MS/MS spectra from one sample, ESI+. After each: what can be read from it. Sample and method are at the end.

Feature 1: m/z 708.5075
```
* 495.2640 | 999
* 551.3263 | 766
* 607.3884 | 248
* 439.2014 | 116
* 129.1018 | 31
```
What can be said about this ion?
No annotation. It comes off at 1501 s.

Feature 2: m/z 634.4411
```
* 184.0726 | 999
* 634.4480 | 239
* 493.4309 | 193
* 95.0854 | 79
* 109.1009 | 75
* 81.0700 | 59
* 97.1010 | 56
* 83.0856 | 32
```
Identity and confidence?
PC 25:1, C33H64NO8P, [M+H]+; phosphatidylcholine by its class-specific fragments. It comes off at 1511 s.
Peak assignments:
81.0700 C6H9+
95.0854 C7H11+
97.1010 C7H13+
109.1009 C8H13+
184.0726 C5H15NO4P+
634.4480 precursor

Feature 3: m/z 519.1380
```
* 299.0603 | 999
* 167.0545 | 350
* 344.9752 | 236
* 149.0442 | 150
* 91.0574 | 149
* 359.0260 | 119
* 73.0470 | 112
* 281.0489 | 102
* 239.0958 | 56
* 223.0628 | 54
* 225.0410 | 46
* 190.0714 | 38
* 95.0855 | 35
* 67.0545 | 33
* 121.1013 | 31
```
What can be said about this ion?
Unassigned. It comes off at 1523 s.

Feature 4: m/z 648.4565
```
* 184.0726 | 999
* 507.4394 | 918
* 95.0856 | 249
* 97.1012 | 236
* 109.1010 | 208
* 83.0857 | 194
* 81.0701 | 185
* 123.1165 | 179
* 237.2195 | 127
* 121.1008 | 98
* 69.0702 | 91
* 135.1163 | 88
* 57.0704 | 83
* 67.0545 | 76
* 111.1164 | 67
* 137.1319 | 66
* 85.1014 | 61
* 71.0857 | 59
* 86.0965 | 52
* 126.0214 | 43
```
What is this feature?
Ion formula C34H67NO8P+; adduct and structure open. Class: Glycerophospholipids. It comes off at 1526 s.
Peak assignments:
57.0704 C4H9+
67.0545 C5H7+
69.0702 C5H9+
71.0857 C5H11+
81.0701 C6H9+
83.0857 C6H11+
85.1014 C6H13+
86.0965 C5H12N+
95.0856 C7H11+
97.1012 C7H13+
109.1010 C8H13+
111.1164 C8H15+
121.1008 C9H13+
123.1165 C9H15+
135.1163 C10H15+
137.1319 C10H17+
184.0726 C5H15NO4P+
507.4394 C32H59O4+

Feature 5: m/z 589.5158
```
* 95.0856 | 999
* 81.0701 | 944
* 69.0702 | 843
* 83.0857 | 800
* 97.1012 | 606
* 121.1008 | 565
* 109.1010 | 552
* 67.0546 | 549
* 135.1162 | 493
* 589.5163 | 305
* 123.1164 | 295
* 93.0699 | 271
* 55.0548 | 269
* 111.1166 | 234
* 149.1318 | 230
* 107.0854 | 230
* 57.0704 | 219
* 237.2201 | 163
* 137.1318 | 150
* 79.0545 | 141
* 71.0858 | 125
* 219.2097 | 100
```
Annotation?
Ion formula C38H69O4+; adduct and structure open. Class: Glycerolipids. It comes off at 1528 s.
Peak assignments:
55.0548 C4H7+
57.0704 C4H9+
67.0546 C5H7+
69.0702 C5H9+
71.0858 C5H11+
79.0545 C6H7+
81.0701 C6H9+
83.0857 C6H11+
93.0699 C7H9+
95.0856 C7H11+
97.1012 C7H13+
107.0854 C8H11+
109.1010 C8H13+
111.1166 C8H15+
121.1008 C9H13+
123.1164 C9H15+
135.1162 C10H15+
137.1318 C10H17+
149.1318 C11H17+
219.2097 C16H27+
237.2201 C16H29O+
589.5163 precursor

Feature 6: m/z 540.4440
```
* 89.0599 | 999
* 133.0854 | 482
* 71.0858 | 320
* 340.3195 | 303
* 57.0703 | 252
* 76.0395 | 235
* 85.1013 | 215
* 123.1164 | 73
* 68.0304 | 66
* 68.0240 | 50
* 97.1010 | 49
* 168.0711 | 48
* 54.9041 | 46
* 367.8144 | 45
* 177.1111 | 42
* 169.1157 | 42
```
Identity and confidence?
Ion formula C28H62NO8+; adduct and structure open. Class: Organooxygen compounds. It comes off at 1530 s.
Peak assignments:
57.0703 C4H9+
71.0858 C5H11+
85.1013 C6H13+
97.1010 C7H13+
123.1164 C9H15+

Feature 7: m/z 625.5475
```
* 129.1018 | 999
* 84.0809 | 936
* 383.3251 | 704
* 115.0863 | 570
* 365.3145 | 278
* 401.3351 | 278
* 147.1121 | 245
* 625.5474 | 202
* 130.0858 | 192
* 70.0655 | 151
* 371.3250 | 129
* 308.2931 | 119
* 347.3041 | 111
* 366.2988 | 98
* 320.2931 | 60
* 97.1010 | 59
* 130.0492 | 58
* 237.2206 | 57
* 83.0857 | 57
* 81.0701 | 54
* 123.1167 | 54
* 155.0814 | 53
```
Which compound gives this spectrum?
C37H73N2O5+; most likely C37H72N2O5 as [M+H]+. No structure assigned. Class: Carboxylic acids and derivatives. It comes off at 1538 s.
Peak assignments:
70.0655 C4H8N+
81.0701 C6H9+
83.0857 C6H11+
84.0809 C5H10N+
97.1010 C7H13+
115.0863 C5H11N2O+
123.1167 C9H15+
129.1018 C6H13N2O+
130.0492 C5H8NO3+
130.0858 C6H12NO2+
147.1121 C6H15N2O2+
155.0814 C7H11N2O2+
237.2206 C16H29O+
308.2931 C20H38NO+
320.2931 C21H38NO+
365.3145 C22H41N2O2+
366.2988 C22H40NO3+
371.3250 C21H43N2O3+
383.3251 C22H43N2O3+
401.3351 C22H45N2O4+
625.5474 precursor

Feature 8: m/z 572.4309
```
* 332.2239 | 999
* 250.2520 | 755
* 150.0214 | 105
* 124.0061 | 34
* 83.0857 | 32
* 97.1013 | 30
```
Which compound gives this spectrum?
Ion formula C32H62NO5S+; adduct and structure open. Class: Fatty Acyls. It comes off at 1546 s.
Candidates, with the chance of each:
CCCCCC=CCCCCCCCC(=O)NC(CS(=O)(=O)O)C(O)C=CCCCCCCCCCCCC as [M+H]+: 0.28
CC(C)CCCCCCCCCC=CC(O)C(CS(=O)(=O)O)NC(=O)C(O)CCCCCCCCCCC(C)C as [M+H-H2O]+: 0.09
other: 0.63
Peak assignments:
150.0214 C4H8NO3S+
250.2520 C17H32N+
332.2239 C17H34NO3S+

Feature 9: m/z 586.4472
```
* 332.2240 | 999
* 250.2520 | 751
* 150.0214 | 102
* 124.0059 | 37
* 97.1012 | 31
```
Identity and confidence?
Ion formula C33H64NO5S+; adduct and structure open. Class: Fatty Acyls. It comes off at 1555 s.
Candidates, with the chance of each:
CC(C)CCCCCCCCCC=CC(O)C(CS(=O)(=O)O)NC(=O)C(O)CCCCCCCCCCCC(C)C as [M+H-H2O]+ (in silico): 0.17
CCCCCCC=CCCCCCCCC(=O)NC(CS(=O)(=O)O)C(O)C=CCCCCCCCCCCCC as [M+H]+: 0.06
other: 0.77
Peak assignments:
150.0214 C4H8NO3S+
250.2520 C17H32N+
332.2240 C17H34NO3S+

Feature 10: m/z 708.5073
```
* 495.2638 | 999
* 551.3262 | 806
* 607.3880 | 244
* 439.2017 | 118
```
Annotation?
Not annotated. It comes off at 1564 s.

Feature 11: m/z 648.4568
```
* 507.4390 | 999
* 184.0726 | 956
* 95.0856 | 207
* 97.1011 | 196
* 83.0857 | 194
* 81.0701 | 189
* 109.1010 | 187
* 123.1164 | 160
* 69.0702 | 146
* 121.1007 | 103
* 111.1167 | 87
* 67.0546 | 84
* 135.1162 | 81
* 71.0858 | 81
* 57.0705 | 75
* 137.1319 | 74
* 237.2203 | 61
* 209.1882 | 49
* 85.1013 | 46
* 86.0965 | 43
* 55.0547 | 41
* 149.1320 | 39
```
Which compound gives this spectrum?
Ion formula C34H67NO8P+; adduct and structure open. Class: Glycerophospholipids. It comes off at 1568 s.
Peak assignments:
55.0547 C4H7+
57.0705 C4H9+
67.0546 C5H7+
69.0702 C5H9+
71.0858 C5H11+
81.0701 C6H9+
83.0857 C6H11+
85.1013 C6H13+
86.0965 C5H12N+
95.0856 C7H11+
97.1011 C7H13+
109.1010 C8H13+
111.1167 C8H15+
121.1007 C9H13+
123.1164 C9H15+
135.1162 C10H15+
137.1319 C10H17+
184.0726 C5H15NO4P+
237.2203 C16H29O+
507.4390 C32H59O4+

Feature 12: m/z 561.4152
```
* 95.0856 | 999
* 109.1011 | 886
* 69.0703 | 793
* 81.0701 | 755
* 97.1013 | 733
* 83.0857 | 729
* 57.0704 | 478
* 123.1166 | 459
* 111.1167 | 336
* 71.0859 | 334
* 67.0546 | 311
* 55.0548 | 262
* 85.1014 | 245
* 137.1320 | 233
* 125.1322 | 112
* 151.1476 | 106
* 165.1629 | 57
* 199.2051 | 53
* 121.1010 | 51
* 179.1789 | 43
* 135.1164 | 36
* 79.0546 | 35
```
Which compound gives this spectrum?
Ion formula C31H61O6S+; adduct and structure open. Another ion of the same compound would help confirm this. It comes off at 1570 s.
Peak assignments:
55.0548 C4H7+
57.0704 C4H9+
67.0546 C5H7+
69.0703 C5H9+
71.0859 C5H11+
81.0701 C6H9+
83.0857 C6H11+
85.1014 C6H13+
95.0856 C7H11+
97.1013 C7H13+
109.1011 C8H13+
111.1167 C8H15+
121.1010 C9H13+
123.1166 C9H15+
125.1322 C9H17+
137.1320 C10H17+
151.1476 C11H19+
165.1629 C12H21+
179.1789 C13H23+
199.2051 C13H27O+

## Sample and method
Species: Arcticibacterium luteifluviistationis
Acquired on: Q Exactive Plus
Study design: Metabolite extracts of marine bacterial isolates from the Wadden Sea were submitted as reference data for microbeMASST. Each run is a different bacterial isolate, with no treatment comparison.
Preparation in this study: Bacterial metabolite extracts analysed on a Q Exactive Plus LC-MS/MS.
This injection: setting: Wadden Sea isolate; material: bacterial metabolite extract
Study: microbeMASST submission MPI Bremen
